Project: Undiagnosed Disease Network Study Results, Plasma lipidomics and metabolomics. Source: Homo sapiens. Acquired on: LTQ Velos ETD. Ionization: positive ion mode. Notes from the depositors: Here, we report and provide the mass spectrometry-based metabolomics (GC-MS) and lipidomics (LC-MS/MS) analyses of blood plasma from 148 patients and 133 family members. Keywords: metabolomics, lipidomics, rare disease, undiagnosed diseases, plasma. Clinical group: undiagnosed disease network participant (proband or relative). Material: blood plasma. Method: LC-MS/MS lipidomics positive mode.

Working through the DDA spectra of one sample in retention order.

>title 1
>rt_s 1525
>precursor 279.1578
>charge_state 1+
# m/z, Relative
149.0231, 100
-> Likely formula C16H22O4 ([M+H]+, ion C16H23O4+).
Peak formulas, by exact mass: 149.0231 C8H5O3+
Candidates for C16H22O4 [M+H]+, with the chance of each: Dibutyl phthalate, CCCCOC(=O)c1ccccc1C(=O)OCCCC, p=0.29; Diisobutyl phthalate, CC(C)COC(=O)c1ccccc1C(=O)OCC(C)C, p=0.07; Octyl hydrogen phthalate, CCCCCCCCOC(=O)c1ccccc1C(=O)O, p=0.07; not listed, p=0.57

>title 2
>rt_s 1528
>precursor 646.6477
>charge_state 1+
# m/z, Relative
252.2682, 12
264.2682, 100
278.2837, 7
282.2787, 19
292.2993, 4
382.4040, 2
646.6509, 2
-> [M+H-H2O]+ of Cer 18:1;O2/25:0, C43H85NO3 (rule-based lipid annotation). Double-bond positions are not determined.
Peak formulas, by exact mass: 252.2682 C17H34N+; 264.2682 C18H34N+; 278.2837 C19H36N+; 282.2787 C18H36NO+; 292.2993 C20H38N+; 646.6509 C43H84NO2+ (precursor)

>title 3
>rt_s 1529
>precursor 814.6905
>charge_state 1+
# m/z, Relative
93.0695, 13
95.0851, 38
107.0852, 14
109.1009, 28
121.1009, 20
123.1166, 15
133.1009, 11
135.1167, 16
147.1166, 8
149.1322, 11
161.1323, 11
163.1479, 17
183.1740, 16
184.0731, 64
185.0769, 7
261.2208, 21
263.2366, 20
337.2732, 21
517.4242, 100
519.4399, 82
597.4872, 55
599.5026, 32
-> Lipid: TG 48:5 (C51H88O6, [M+NH4]+).
Peak formulas, by exact mass: 93.0695 C7H9+; 95.0851 C7H11+; 107.0852 C8H11+; 109.1009 C8H13+; 121.1009 C9H13+; 123.1166 C9H15+; 133.1009 C10H13+; 135.1167 C10H15+; 147.1166 C11H15+; 149.1322 C11H17+; 161.1323 C12H17+; 163.1479 C12H19+; 183.1740 C12H23O+; 261.2208 C18H29O+; 263.2366 C18H31O+; 337.2732 C21H37O3+; 517.4242 C33H57O4+; 519.4399 C33H59O4+; 597.4872 C39H65O4+; 599.5026 C39H67O4+

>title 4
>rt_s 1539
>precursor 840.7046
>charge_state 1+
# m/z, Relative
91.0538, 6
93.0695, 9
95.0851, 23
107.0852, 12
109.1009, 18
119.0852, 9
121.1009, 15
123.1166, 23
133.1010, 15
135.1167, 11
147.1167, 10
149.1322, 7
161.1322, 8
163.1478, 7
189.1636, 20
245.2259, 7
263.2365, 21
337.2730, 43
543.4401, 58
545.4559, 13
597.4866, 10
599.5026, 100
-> [M+NH4]+ of TG 50:6, C53H90O6 (rule-based lipid annotation). Only the total of carbons and double bonds is known.
Peak formulas, by exact mass: 91.0538 C7H7+; 93.0695 C7H9+; 95.0851 C7H11+; 107.0852 C8H11+; 109.1009 C8H13+; 119.0852 C9H11+; 121.1009 C9H13+; 123.1166 C9H15+; 133.1010 C10H13+; 135.1167 C10H15+; 147.1167 C11H15+; 149.1322 C11H17+; 161.1322 C12H17+; 163.1478 C12H19+; 189.1636 C14H21+; 245.2259 C18H29+; 263.2365 C18H31O+; 337.2730 C21H37O3+; 543.4401 C35H59O4+; 545.4559 C35H61O4+; 597.4866 C39H65O4+; 599.5026 C39H67O4+

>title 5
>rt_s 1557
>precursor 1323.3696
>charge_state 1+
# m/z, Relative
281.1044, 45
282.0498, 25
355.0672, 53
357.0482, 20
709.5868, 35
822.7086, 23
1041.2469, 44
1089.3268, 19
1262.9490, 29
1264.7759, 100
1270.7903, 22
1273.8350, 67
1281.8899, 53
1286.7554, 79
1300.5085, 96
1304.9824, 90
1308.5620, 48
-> Unknown.

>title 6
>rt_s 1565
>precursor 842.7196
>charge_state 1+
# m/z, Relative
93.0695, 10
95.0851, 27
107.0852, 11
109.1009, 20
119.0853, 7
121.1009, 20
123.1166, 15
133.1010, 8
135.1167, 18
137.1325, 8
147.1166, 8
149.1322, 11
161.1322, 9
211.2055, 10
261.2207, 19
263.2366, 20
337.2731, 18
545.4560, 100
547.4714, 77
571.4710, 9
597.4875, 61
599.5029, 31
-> Level 3: TG 50:5 | C53H92O6 | [M+NH4]+.
Peak formulas, by exact mass: 93.0695 C7H9+; 95.0851 C7H11+; 107.0852 C8H11+; 109.1009 C8H13+; 119.0853 C9H11+; 121.1009 C9H13+; 123.1166 C9H15+; 133.1010 C10H13+; 135.1167 C10H15+; 137.1325 C10H17+; 147.1166 C11H15+; 149.1322 C11H17+; 161.1322 C12H17+; 211.2055 C14H27O+; 261.2207 C18H29O+; 263.2366 C18H31O+; 337.2731 C21H37O3+; 545.4560 C35H61O4+; 547.4714 C35H63O4+; 571.4710 C37H63O4+; 597.4875 C39H65O4+; 599.5029 C39H67O4+

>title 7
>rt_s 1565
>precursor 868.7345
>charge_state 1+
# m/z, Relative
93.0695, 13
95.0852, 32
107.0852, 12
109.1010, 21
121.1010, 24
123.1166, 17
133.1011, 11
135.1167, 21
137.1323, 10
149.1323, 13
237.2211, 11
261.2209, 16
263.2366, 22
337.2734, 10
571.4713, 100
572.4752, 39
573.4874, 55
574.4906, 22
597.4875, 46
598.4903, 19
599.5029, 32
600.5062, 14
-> Lipid: TG 52:6 (C55H94O6, [M+NH4]+).
Peak formulas, by exact mass: 93.0695 C7H9+; 95.0852 C7H11+; 107.0852 C8H11+; 109.1010 C8H13+; 121.1010 C9H13+; 123.1166 C9H15+; 133.1011 C10H13+; 135.1167 C10H15+; 137.1323 C10H17+; 149.1323 C11H17+; 237.2211 C16H29O+; 261.2209 C18H29O+; 263.2366 C18H31O+; 337.2734 C21H37O3+; 571.4713 C37H63O4+; 573.4874 C37H65O4+; 597.4875 C39H65O4+; 599.5029 C39H67O4+

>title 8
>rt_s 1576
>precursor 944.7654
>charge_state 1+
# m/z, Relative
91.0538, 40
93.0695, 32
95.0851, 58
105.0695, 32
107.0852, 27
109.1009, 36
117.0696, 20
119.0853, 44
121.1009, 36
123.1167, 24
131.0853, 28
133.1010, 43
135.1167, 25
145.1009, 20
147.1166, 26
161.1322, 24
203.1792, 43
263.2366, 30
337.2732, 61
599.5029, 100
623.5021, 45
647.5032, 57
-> triacylglycerol; TG 58:10; C61H98O6; [M+NH4]+.
Peak formulas, by exact mass: 91.0538 C7H7+; 93.0695 C7H9+; 95.0851 C7H11+; 105.0695 C8H9+; 107.0852 C8H11+; 109.1009 C8H13+; 117.0696 C9H9+; 119.0853 C9H11+; 121.1009 C9H13+; 123.1167 C9H15+; 131.0853 C10H11+; 133.1010 C10H13+; 135.1167 C10H15+; 145.1009 C11H13+; 147.1166 C11H15+; 161.1322 C12H17+; 203.1792 C15H23+; 263.2366 C18H31O+; 337.2732 C21H37O3+; 599.5029 C39H67O4+; 623.5021 C41H67O4+; 647.5032 C43H67O4+

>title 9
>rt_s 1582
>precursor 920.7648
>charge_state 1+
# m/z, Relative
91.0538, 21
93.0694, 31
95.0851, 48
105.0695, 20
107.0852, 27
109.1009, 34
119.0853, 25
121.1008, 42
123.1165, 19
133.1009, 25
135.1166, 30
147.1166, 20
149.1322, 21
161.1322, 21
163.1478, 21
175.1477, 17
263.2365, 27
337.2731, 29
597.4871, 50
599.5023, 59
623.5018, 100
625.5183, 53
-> Lipid: TG 56:8 (C59H98O6, [M+NH4]+).
Peak formulas, by exact mass: 91.0538 C7H7+; 93.0694 C7H9+; 95.0851 C7H11+; 105.0695 C8H9+; 107.0852 C8H11+; 109.1009 C8H13+; 119.0853 C9H11+; 121.1008 C9H13+; 123.1165 C9H15+; 133.1009 C10H13+; 135.1166 C10H15+; 147.1166 C11H15+; 149.1322 C11H17+; 161.1322 C12H17+; 163.1478 C12H19+; 175.1477 C13H19+; 263.2365 C18H31O+; 337.2731 C21H37O3+; 597.4871 C39H65O4+; 599.5023 C39H67O4+; 623.5018 C41H67O4+; 625.5183 C41H69O4+

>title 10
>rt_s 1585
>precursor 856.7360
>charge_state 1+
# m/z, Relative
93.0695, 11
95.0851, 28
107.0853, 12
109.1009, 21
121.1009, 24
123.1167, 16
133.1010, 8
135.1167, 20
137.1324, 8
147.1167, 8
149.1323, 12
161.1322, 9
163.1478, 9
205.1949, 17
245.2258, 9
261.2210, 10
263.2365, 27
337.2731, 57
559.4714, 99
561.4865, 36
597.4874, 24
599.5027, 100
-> [M+NH4]+ of TG 51:5, C54H94O6 (rule-based lipid annotation).
Peak formulas, by exact mass: 93.0695 C7H9+; 95.0851 C7H11+; 107.0853 C8H11+; 109.1009 C8H13+; 121.1009 C9H13+; 123.1167 C9H15+; 133.1010 C10H13+; 135.1167 C10H15+; 137.1324 C10H17+; 147.1167 C11H15+; 149.1323 C11H17+; 161.1322 C12H17+; 163.1478 C12H19+; 205.1949 C15H25+; 245.2258 C18H29+; 261.2210 C18H29O+; 263.2365 C18H31O+; 337.2731 C21H37O3+; 559.4714 C36H63O4+; 561.4865 C36H65O4+; 597.4874 C39H65O4+; 599.5027 C39H67O4+

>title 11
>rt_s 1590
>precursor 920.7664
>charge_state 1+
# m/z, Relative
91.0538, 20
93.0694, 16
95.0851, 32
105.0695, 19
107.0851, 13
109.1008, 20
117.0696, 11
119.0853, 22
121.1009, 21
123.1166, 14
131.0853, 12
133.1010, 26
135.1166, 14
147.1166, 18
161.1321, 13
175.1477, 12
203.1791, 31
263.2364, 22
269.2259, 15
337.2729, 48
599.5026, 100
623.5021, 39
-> [M+NH4]+ of TG 56:8, C59H98O6 (rule-based lipid annotation).
Peak formulas, by exact mass: 91.0538 C7H7+; 93.0694 C7H9+; 95.0851 C7H11+; 105.0695 C8H9+; 107.0851 C8H11+; 109.1008 C8H13+; 117.0696 C9H9+; 119.0853 C9H11+; 121.1009 C9H13+; 123.1166 C9H15+; 131.0853 C10H11+; 133.1010 C10H13+; 135.1166 C10H15+; 147.1166 C11H15+; 161.1321 C12H17+; 175.1477 C13H19+; 203.1791 C15H23+; 263.2364 C18H31O+; 269.2259 C20H29+; 337.2729 C21H37O3+; 599.5026 C39H67O4+; 623.5021 C41H67O4+

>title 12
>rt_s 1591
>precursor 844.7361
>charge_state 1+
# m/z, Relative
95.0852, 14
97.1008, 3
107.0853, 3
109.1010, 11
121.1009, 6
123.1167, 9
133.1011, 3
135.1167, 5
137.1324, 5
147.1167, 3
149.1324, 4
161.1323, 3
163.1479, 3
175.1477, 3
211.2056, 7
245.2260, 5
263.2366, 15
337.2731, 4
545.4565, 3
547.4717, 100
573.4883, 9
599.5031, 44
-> Lipid: TG 50:4 (C53H94O6, [M+NH4]+).
Peak formulas, by exact mass: 95.0852 C7H11+; 109.1010 C8H13+; 121.1009 C9H13+; 123.1167 C9H15+; 135.1167 C10H15+; 137.1324 C10H17+; 211.2056 C14H27O+; 245.2260 C18H29+; 263.2366 C18H31O+; 547.4717 C35H63O4+; 573.4883 C37H65O4+; 599.5031 C39H67O4+

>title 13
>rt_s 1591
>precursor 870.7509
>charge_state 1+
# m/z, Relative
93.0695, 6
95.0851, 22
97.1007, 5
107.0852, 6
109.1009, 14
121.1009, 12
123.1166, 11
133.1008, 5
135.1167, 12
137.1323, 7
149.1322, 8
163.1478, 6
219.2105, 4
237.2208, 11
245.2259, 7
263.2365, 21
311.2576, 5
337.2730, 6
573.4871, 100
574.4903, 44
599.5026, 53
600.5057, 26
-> Level 3: TG 52:5 | C55H96O6 | [M+NH4]+.
Peak formulas, by exact mass: 93.0695 C7H9+; 95.0851 C7H11+; 97.1007 C7H13+; 107.0852 C8H11+; 109.1009 C8H13+; 121.1009 C9H13+; 123.1166 C9H15+; 133.1008 C10H13+; 135.1167 C10H15+; 137.1323 C10H17+; 149.1322 C11H17+; 163.1478 C12H19+; 219.2105 C16H27+; 237.2208 C16H29O+; 245.2259 C18H29+; 263.2365 C18H31O+; 311.2576 C19H35O3+; 337.2730 C21H37O3+; 573.4871 C37H65O4+; 599.5026 C39H67O4+

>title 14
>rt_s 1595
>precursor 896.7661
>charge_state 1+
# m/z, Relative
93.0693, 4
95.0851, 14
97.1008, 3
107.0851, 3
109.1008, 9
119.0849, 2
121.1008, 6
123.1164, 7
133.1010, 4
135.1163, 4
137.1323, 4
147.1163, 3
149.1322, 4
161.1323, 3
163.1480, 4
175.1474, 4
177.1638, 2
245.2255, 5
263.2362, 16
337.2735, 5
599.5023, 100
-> triacylglycerol; TG 54:6; C57H98O6; [M+NH4]+. Only the total of carbons and double bonds is known.
Peak formulas, by exact mass: 95.0851 C7H11+; 109.1008 C8H13+; 121.1008 C9H13+; 123.1164 C9H15+; 133.1010 C10H13+; 245.2255 C18H29+; 263.2362 C18H31O+; 337.2735 C21H37O3+; 599.5023 C39H67O4+

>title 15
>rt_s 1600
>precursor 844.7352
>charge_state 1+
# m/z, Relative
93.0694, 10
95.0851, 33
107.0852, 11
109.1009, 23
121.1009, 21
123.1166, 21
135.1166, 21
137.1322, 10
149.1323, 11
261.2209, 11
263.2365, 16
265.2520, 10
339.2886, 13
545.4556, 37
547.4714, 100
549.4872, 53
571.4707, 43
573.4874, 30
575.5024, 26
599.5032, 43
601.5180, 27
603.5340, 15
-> triacylglycerol; TG 50:4; C53H94O6; [M+NH4]+.
Peak formulas, by exact mass: 93.0694 C7H9+; 95.0851 C7H11+; 107.0852 C8H11+; 109.1009 C8H13+; 121.1009 C9H13+; 123.1166 C9H15+; 135.1166 C10H15+; 137.1322 C10H17+; 149.1323 C11H17+; 261.2209 C18H29O+; 263.2365 C18H31O+; 265.2520 C18H33O+; 339.2886 C21H39O3+; 545.4556 C35H61O4+; 547.4714 C35H63O4+; 549.4872 C35H65O4+; 571.4707 C37H63O4+; 573.4874 C37H65O4+; 575.5024 C37H67O4+; 599.5032 C39H67O4+; 601.5180 C39H69O4+; 603.5340 C39H71O4+

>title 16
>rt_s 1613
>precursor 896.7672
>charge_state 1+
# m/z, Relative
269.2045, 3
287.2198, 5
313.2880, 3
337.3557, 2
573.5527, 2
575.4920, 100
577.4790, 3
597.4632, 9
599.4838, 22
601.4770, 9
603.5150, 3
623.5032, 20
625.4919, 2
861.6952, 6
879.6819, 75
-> Ion formula C57H102NO6+; adduct and structure open. Class: Glycerolipids.
Peak formulas, by exact mass: 287.2198 C16H31O4+; 575.4920 C36H65NO4+•; 623.5032 C41H67O4+

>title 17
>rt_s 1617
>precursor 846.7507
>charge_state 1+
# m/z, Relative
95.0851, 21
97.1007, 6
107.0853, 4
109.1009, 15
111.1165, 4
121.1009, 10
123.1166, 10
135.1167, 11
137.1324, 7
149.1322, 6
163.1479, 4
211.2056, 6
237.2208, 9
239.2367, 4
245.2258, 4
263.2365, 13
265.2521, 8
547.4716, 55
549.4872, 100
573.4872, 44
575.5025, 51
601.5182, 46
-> [M+NH4]+ of TG 50:3, C53H96O6 (rule-based lipid annotation).
Peak formulas, by exact mass: 95.0851 C7H11+; 97.1007 C7H13+; 109.1009 C8H13+; 111.1165 C8H15+; 121.1009 C9H13+; 123.1166 C9H15+; 135.1167 C10H15+; 137.1324 C10H17+; 149.1322 C11H17+; 211.2056 C14H27O+; 237.2208 C16H29O+; 245.2258 C18H29+; 263.2365 C18H31O+; 265.2521 C18H33O+; 547.4716 C35H63O4+; 549.4872 C35H65O4+; 573.4872 C37H65O4+; 575.5025 C37H67O4+; 601.5182 C39H69O4+

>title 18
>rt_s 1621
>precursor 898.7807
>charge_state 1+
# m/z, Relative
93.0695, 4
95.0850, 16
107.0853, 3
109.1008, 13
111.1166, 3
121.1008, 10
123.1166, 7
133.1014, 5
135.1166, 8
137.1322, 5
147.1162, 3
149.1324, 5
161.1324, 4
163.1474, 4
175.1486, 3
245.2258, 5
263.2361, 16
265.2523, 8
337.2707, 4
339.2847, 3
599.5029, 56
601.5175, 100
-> [M+NH4]+ of TG 54:5, C57H100O6 (rule-based lipid annotation).
Peak formulas, by exact mass: 95.0850 C7H11+; 109.1008 C8H13+; 121.1008 C9H13+; 123.1166 C9H15+; 133.1014 C10H13+; 135.1166 C10H15+; 137.1322 C10H17+; 149.1324 C11H17+; 161.1324 C12H17+; 163.1474 C12H19+; 245.2258 C18H29+; 263.2361 C18H31O+; 265.2523 C18H33O+; 599.5029 C39H67O4+; 601.5175 C39H69O4+

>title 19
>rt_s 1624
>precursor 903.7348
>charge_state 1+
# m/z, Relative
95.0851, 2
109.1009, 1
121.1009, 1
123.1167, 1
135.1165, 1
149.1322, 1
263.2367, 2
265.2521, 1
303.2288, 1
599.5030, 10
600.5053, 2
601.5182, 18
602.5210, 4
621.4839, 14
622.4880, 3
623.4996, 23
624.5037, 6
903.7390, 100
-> Likely formula C57H100O6 ([M+Na]+, ion C57H100NaO6+). Class: Glycerolipids.
Peak formulas, by exact mass: 95.0851 C7H11+; 109.1009 C8H13+; 263.2367 C18H31O+; 265.2521 C18H33O+; 303.2288 C18H32NaO2+; 599.5030 C39H67O4+; 903.7390 C57H100NaO6+ (precursor)

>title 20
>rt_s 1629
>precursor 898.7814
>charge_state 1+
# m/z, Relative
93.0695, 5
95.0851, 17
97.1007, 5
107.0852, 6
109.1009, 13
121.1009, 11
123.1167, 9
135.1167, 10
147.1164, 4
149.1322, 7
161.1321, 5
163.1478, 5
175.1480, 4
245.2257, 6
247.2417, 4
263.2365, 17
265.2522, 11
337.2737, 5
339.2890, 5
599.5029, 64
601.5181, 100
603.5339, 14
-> triacylglycerol; TG 54:5; C57H100O6; [M+NH4]+.
Peak formulas, by exact mass: 93.0695 C7H9+; 95.0851 C7H11+; 97.1007 C7H13+; 107.0852 C8H11+; 109.1009 C8H13+; 121.1009 C9H13+; 123.1167 C9H15+; 135.1167 C10H15+; 149.1322 C11H17+; 161.1321 C12H17+; 163.1478 C12H19+; 245.2257 C18H29+; 247.2417 C18H31+; 263.2365 C18H31O+; 265.2522 C18H33O+; 337.2737 C21H37O3+; 339.2890 C21H39O3+; 599.5029 C39H67O4+; 601.5181 C39H69O4+; 603.5339 C39H71O4+

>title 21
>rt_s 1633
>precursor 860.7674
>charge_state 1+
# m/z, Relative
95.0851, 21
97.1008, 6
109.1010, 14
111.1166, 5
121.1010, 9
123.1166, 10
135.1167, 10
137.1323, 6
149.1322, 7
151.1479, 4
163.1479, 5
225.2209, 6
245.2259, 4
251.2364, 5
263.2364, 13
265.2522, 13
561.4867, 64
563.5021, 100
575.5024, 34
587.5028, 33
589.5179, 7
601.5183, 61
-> Level 3: TG 51:3 | C54H98O6 | [M+NH4]+.
Peak formulas, by exact mass: 95.0851 C7H11+; 97.1008 C7H13+; 109.1010 C8H13+; 111.1166 C8H15+; 121.1010 C9H13+; 123.1166 C9H15+; 135.1167 C10H15+; 137.1323 C10H17+; 149.1322 C11H17+; 151.1479 C11H19+; 163.1479 C12H19+; 225.2209 C15H29O+; 245.2259 C18H29+; 251.2364 C17H31O+; 263.2364 C18H31O+; 265.2522 C18H33O+; 561.4867 C36H65O4+; 563.5021 C36H67O4+; 575.5024 C37H67O4+; 587.5028 C38H67O4+; 589.5179 C38H69O4+; 601.5183 C39H69O4+

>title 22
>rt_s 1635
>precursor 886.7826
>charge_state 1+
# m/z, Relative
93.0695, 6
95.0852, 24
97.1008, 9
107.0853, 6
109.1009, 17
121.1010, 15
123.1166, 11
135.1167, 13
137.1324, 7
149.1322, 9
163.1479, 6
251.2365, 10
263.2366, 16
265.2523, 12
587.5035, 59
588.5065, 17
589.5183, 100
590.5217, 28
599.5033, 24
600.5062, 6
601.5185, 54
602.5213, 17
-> triacylglycerol; TG 53:4; C56H100O6; [M+NH4]+.
Peak formulas, by exact mass: 93.0695 C7H9+; 95.0852 C7H11+; 97.1008 C7H13+; 107.0853 C8H11+; 109.1009 C8H13+; 121.1010 C9H13+; 123.1166 C9H15+; 135.1167 C10H15+; 137.1324 C10H17+; 149.1322 C11H17+; 163.1479 C12H19+; 251.2365 C17H31O+; 263.2366 C18H31O+; 265.2523 C18H33O+; 587.5035 C38H67O4+; 589.5183 C38H69O4+; 599.5033 C39H67O4+; 601.5185 C39H69O4+

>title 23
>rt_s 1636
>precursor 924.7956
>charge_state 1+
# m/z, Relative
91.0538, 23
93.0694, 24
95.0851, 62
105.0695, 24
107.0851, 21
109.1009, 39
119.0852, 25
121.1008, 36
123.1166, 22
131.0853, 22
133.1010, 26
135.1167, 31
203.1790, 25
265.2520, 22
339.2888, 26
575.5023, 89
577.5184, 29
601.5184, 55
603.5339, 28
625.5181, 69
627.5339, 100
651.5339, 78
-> [M+NH4]+ of TG 56:6, C59H102O6 (rule-based lipid annotation).
Peak formulas, by exact mass: 91.0538 C7H7+; 93.0694 C7H9+; 95.0851 C7H11+; 105.0695 C8H9+; 107.0851 C8H11+; 109.1009 C8H13+; 119.0852 C9H11+; 121.1008 C9H13+; 123.1166 C9H15+; 131.0853 C10H11+; 133.1010 C10H13+; 135.1167 C10H15+; 203.1790 C15H23+; 265.2520 C18H33O+; 339.2888 C21H39O3+; 575.5023 C37H67O4+; 577.5184 C37H69O4+; 601.5184 C39H69O4+; 603.5339 C39H71O4+; 625.5181 C41H69O4+; 627.5339 C41H71O4+; 651.5339 C43H71O4+

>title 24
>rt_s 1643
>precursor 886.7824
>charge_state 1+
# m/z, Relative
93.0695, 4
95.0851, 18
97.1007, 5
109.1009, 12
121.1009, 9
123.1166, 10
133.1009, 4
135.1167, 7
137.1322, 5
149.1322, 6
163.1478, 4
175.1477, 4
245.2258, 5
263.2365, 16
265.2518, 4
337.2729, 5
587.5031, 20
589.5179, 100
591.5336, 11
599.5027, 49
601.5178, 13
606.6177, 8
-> [M+NH4]+ of TG 53:4, C56H100O6 (rule-based lipid annotation). Only the total of carbons and double bonds is known.
Peak formulas, by exact mass: 93.0695 C7H9+; 95.0851 C7H11+; 97.1007 C7H13+; 109.1009 C8H13+; 121.1009 C9H13+; 123.1166 C9H15+; 133.1009 C10H13+; 135.1167 C10H15+; 137.1322 C10H17+; 149.1322 C11H17+; 163.1478 C12H19+; 175.1477 C13H19+; 245.2258 C18H29+; 263.2365 C18H31O+; 265.2518 C18H33O+; 337.2729 C21H37O3+; 587.5031 C38H67O4+; 589.5179 C38H69O4+; 591.5336 C38H71O4+; 599.5027 C39H67O4+; 601.5178 C39H69O4+; 606.6177 C40H80NO2+

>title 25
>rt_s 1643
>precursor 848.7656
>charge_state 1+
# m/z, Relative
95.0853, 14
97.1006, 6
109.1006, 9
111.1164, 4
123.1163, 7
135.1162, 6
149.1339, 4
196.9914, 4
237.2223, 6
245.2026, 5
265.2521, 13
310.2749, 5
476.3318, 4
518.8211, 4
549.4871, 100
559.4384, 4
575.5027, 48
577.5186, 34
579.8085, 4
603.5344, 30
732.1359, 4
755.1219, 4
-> [M+NH4]+ of TG 50:2, C53H98O6 (rule-based lipid annotation).
Peak formulas, by exact mass: 95.0853 C7H11+; 97.1006 C7H13+; 109.1006 C8H13+; 111.1164 C8H15+; 123.1163 C9H15+; 135.1162 C10H15+; 265.2521 C18H33O+; 310.2749 C19H36NO2+; 549.4871 C35H65O4+; 575.5027 C37H67O4+; 577.5186 C37H69O4+; 603.5344 C39H71O4+
